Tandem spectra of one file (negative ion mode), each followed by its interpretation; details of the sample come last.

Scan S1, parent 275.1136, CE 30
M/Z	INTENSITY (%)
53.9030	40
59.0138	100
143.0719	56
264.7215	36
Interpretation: Ion formula C12H19O7-; adduct and structure open. RT = 19.1 min.
Peak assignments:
- 59.0138 C2H3O2-
- 143.0719 C7H11O3-

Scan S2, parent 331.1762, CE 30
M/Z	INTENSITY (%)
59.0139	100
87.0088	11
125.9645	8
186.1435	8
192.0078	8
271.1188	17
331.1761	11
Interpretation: Ion formula C16H27O7-; adduct and structure open. RT = 19.1 min.
Peak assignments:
- 59.0139 C2H3O2-
- 87.0088 C3H3O3-
- 271.1188 C13H19O6-
- 331.1761 C16H27O7- (precursor)

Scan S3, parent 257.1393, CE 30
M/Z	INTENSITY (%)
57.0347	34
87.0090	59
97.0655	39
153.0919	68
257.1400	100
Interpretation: Ion formula C13H21O5-; adduct and structure open. RT = 19.1 min.
Peak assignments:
- 57.0347 C3H5O-
- 87.0090 C3H3O3-
- 97.0655 C6H9O-
- 153.0919 C9H13O2-
- 257.1400 C13H21O5- (precursor)

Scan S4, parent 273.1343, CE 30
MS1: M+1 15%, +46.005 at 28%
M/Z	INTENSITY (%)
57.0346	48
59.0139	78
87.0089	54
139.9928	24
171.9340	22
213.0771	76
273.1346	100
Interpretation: Ion formula C13H21O6-; adduct and structure open. RT = 19.1 min.
Peak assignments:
- 57.0346 C3H5O-
- 59.0139 C2H3O2-
- 87.0089 C3H3O3-
- 213.0771 C10H13O5-
- 273.1346 C13H21O6- (precursor)

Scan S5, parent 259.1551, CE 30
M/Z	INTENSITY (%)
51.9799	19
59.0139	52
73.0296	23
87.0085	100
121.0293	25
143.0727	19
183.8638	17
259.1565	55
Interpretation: Ion formula C13H23O5-; adduct and structure open. RT = 19.1 min.
Peak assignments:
- 59.0139 C2H3O2-
- 73.0296 C3H5O2-
- 87.0085 C3H3O3-
- 121.0293 C7H5O2-
- 259.1565 C13H23O5- (precursor)

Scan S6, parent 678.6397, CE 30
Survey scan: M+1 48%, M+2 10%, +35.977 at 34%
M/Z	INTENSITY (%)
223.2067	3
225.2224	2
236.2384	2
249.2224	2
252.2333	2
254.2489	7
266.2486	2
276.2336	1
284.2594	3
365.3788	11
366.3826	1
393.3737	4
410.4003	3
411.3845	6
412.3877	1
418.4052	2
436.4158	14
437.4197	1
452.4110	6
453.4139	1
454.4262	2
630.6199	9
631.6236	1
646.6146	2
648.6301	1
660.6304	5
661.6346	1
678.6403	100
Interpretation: Ion formula C43H84NO4-; adduct and structure open. Class: Sphingolipids. RT = 19.2 min.
Peak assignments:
- 223.2067 C15H27O-
- 225.2224 C15H29O-
- 236.2384 C16H30N-
- 249.2224 C17H29O-
- 252.2333 C16H30NO-
- 254.2489 C16H32NO-
- 266.2486 C17H32NO-
- 276.2336 C18H30NO-
- 284.2594 C17H34NO2-
- 365.3788 C25H49O-
- 393.3737 C26H49O2-
- 410.4003 C26H52NO2-
- 411.3845 C26H51O3-
- 418.4052 C28H52NO-
- 436.4158 C28H54NO2-
- 452.4110 C28H54NO3-
- 454.4262 C28H56NO3-
- 630.6199 C42H80NO2-
- 646.6146 C42H80NO3-
- 648.6301 C42H82NO3-
- 660.6304 C43H82NO3-
- 678.6403 C43H84NO4- (precursor)

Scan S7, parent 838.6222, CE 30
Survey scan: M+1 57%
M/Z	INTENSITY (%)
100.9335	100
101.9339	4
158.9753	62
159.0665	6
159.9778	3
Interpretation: No confident match or formula. RT = 19.2 min

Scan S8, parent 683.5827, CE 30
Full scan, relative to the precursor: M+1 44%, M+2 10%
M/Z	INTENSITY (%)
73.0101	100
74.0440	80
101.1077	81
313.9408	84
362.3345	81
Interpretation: No confident match or formula. RT = 19.1 min

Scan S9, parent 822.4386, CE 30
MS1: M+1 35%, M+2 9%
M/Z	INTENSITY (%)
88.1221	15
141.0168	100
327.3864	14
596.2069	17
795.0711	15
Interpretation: Unassigned. RT = 19.2 min

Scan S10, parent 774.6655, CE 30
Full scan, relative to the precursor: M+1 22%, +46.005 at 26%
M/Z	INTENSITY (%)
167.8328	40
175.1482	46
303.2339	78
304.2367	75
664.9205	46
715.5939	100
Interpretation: Unassigned. RT = 19.1 min

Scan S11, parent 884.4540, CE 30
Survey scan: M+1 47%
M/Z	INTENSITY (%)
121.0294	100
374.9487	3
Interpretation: No annotation. RT = 19.1 min

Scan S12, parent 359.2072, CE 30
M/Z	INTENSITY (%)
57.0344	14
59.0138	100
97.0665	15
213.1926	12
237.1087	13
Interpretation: Ion formula C18H31O7-; adduct and structure open. RT = 19.1 min.
Peak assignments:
- 57.0344 C3H5O-
- 59.0138 C2H3O2-
- 97.0665 C6H9O-

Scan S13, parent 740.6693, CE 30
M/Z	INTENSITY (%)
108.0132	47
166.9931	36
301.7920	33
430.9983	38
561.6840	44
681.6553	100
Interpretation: Unknown. RT = 19.1 min

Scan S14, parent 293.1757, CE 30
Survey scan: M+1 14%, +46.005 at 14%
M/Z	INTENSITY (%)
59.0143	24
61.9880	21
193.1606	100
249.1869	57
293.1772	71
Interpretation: Ion formula C17H25O4-; adduct and structure open. RT = 19.1 min.
Peak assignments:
- 59.0143 C2H3O2-
- 193.1606 C13H21O-
- 249.1869 C16H25O2-
- 293.1772 C17H25O4- (precursor)

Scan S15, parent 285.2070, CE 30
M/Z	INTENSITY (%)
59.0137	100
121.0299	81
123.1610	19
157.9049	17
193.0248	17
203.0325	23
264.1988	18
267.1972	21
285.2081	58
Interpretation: Ion formula C16H29O4-; adduct and structure open. RT = 19.2 min.
Peak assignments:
- 59.0137 C2H3O2-
- 121.0299 C7H5O2-
- 267.1972 C16H27O3-
- 285.2081 C16H29O4- (precursor)

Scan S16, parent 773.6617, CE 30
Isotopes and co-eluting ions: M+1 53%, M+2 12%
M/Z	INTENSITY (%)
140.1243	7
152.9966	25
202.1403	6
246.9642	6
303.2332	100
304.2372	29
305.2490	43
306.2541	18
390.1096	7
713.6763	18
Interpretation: Unknown. RT = 19.1 min

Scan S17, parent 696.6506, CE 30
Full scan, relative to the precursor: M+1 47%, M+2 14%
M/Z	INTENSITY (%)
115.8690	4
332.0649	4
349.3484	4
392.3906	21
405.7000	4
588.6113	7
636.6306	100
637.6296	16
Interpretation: [M+CH3COO]- of Cer 41:0;O2, C41H83NO3. RT = 19.2 min.
Peak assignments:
- 392.3906 C26H50NO-
- 636.6306 C41H82NO3-

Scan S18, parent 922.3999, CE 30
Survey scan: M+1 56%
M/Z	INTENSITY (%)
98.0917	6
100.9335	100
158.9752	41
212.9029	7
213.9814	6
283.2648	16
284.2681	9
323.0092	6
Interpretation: Unassigned. RT = 19.1 min

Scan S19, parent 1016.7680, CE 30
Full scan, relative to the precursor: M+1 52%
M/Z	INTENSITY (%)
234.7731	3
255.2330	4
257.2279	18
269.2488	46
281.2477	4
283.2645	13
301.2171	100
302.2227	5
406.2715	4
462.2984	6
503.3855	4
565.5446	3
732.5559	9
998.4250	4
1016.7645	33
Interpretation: Ion C60H107NO9P-, likely [M-H]- of C60H108NO9P; structure open. Class: Glycerophospholipids. RT = 19.2 min.
Candidates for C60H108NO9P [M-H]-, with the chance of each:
- CCC=CCC=CCC=CCC=CCC=CCCCC(=O)OC(COC(=O)CCCCCCCCCCCCCCCC)COP(=O)(O)OCCNC(=O)CCCCCCCCCCCCCCCCC 0.50
- CCC=CCC=CCC=CCC=CCC=CCCCC(=O)OCC(COP(=O)(O)OCCNC(=O)CCCCCCCCCCCCCCCCC)OC(=O)CCCCCCCCCCCCCCCC 0.15
- other 0.35
Peak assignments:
- 255.2330 C16H31O2-
- 257.2279 C19H29-
- 269.2488 C17H33O2-
- 283.2645 C18H35O2-
- 301.2171 C20H29O2-
- 462.2984 C23H45NO6P-
- 732.5559 C40H79NO8P-
- 1016.7645 C60H107NO9P- (precursor)

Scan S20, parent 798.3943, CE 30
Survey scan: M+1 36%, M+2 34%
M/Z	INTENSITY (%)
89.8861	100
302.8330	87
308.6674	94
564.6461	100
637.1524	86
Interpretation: Unknown. RT = 19.1 min

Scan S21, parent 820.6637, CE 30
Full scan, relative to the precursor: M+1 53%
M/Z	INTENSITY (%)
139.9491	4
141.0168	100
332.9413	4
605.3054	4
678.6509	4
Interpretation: No annotation. RT = 19.2 min

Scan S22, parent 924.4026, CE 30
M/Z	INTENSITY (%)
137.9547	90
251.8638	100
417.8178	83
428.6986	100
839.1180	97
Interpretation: No annotation. RT = 19.1 min

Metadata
Organism or sample type: Caenorhabditis elegans
Acquired on: Thermo Orbitrap ID-X Tribrid
Preparation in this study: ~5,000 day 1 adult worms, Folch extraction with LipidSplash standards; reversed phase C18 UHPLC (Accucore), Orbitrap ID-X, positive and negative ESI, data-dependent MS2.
Run details: medium: NGM plates with OP50, 51 mM NaCl; material: whole worms (day 1 adults); time: day 1 adult; method: negative mode lipidomics, C18; genotype: osm-8(dr170) ptr-23(dr180) double mutant
Title: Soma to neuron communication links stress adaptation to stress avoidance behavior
